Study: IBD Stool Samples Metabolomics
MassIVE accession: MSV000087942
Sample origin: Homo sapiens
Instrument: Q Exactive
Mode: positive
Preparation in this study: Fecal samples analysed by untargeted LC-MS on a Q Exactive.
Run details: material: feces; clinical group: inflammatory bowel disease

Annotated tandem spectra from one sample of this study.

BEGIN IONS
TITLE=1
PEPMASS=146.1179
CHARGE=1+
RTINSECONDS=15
55.055 16 C4H7+ (C3H9NO2 lost)
60.081 5 C3H10N+ (C4H6O2 lost)
72.045 4 C3H6NO+ (C4H10O lost)
72.081 4 C4H10N+ (C3H6O2 lost)
83.049 7 C5H7O+ (C2H9NO lost)
84.045 22 C4H6NO+ (C3H10O lost)
84.081 34 C5H10N+ (C2H6O2 lost)
86.097 39 C5H12N+ (C2H4O2 lost)
87.044 10 C4H7O2+ (C3H9N lost)
87.100 4
88.039 5 C3H6NO2+ (C4H10 lost)
101.060 57 C5H9O2+ (C2H7N lost)
102.055 7 C4H8NO2+ (C3H8 lost)
128.107 44 C7H14NO+ (H2O lost)
129.111 5
130.050 8
130.087 8 C6H12NO2+ (CH4 lost)
146.118 100 precursor
END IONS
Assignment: The ion is C7H16NO2+. Estimated probability 1.00.

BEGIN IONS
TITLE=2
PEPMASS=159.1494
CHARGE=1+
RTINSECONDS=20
57.034 4 C3H5O+ (C5H14N2 lost)
69.070 4 C5H9+ (C3H10N2O lost)
74.060 3 C3H8NO+ (C5H11N lost)
86.060 10 C4H8NO+ (C4H11N lost)
86.097 100 C5H12N+ (C3H7NO lost)
87.100 5
98.060 2
101.060 2
103.123 4 C5H15N2+ (C3H4O lost)
142.087 3
142.123 53 C8H16NO+ (NH3 lost)
143.126 5
159.149 47 precursor
END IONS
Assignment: Putatively C3:0 Cadaverine (C8H18N2O, [M+H]+): C(CCCCN)NC(=O)CC

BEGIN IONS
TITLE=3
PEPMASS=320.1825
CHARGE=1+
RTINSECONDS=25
70.065 15 C4H8N+
72.081 15 C4H10N+
74.060 11 C3H8NO+
84.081 81 C5H10N+
85.065 6 C5H9O+
86.097 33 C5H12N+
88.076 8 C4H10NO+
101.071 13 C4H9N2O+
110.072 11 C5H8N3+
123.056 17 C6H7N2O+ (C7H19NO5 lost)
129.103 7 C6H13N2O+ (C7H13NO5 lost)
130.087 87 C6H12NO2+ (C7H14N2O4 lost)
143.118 6 C7H15N2O+ (C6H11NO5 lost)
187.145 100 C9H19N2O2+ (C4H7NO4 lost)
188.148 10
200.129 13 C10H18NO3+ (C3H8N2O3 lost)
215.139 18 C10H19N2O3+ (C3H7NO3 lost)
267.134 9 C13H19N2O4+ (2 H2O + NH3 lost)
END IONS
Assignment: Likely formula C13H25N3O6 ([M+H]+, ion C13H26N3O6+). Estimated probability 0.97.

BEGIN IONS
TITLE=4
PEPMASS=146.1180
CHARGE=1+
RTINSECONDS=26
55.055 17 C4H7+ (C3H9NO2 lost)
72.045 6 C3H6NO+ (C4H10O lost)
72.081 17 C4H10N+ (C3H6O2 lost)
83.049 6 C5H7O+ (C2H9NO lost)
84.045 73 C4H6NO+ (C3H10O lost)
84.081 63 C5H10N+ (C2H6O2 lost)
86.060 8 C4H8NO+ (C3H8O lost)
86.097 42 C5H12N+ (C2H4O2 lost)
87.044 8 C4H7O2+ (C3H9N lost)
88.039 10 C3H6NO2+ (C4H10 lost)
100.112 7 C6H14N+ (CH2O2 lost)
101.060 55 C5H9O2+ (C2H7N lost)
102.055 24 C4H8NO2+ (C3H8 lost)
128.107 46 C7H14NO+ (H2O lost)
129.111 5
130.050 27
130.087 23 C6H12NO2+ (CH4 lost)
146.118 100 precursor
END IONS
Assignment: The ion is C7H16NO2+. Estimated probability 1.00.

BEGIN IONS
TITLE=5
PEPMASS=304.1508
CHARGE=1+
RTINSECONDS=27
70.065 11 C4H8N+
72.081 30 C4H10N+
84.045 9 C4H6NO+
84.081 28 C5H10N+
86.097 73 C5H12N+
110.072 12 C5H8N3+ (C7H14O6 lost)
116.071 12 C5H10NO2+ (C7H12N2O4 lost)
118.087 17 C5H12NO2+ (C7H10N2O4 lost)
129.103 16 C6H13N2O+ (C6H9NO5 lost)
130.087 9 C6H12NO2+ (C6H10N2O4 lost)
141.066 11 C6H9N2O2+ (C6H13NO4 lost)
143.118 100 C7H15N2O+ (C5H7NO5 lost)
157.134 27 C8H17N2O+ (C4H5NO5 lost)
159.077 23 C6H11N2O3+ (C6H11NO3 lost)
171.113 18 C8H15N2O2+ (C4H7NO4 lost)
187.072 12 C7H11N2O4+ (C5H11NO2 lost)
251.176 25
304.153 10 precursor
END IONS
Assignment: Likely formula C12H21N3O6 ([M+H]+, ion C12H22N3O6+). Estimated probability 0.96.
Candidates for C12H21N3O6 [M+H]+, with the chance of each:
- 0.09 Gly-Ile-Asp, CCC(C)C(NC(=O)CN)C(=O)NC(CC(=O)O)C(=O)O
- 0.04 Gly-Leu-Asp, CC(C)CC(NC(=O)CN)C(=O)NC(CC(=O)O)C(=O)O
- 0.87 none of these
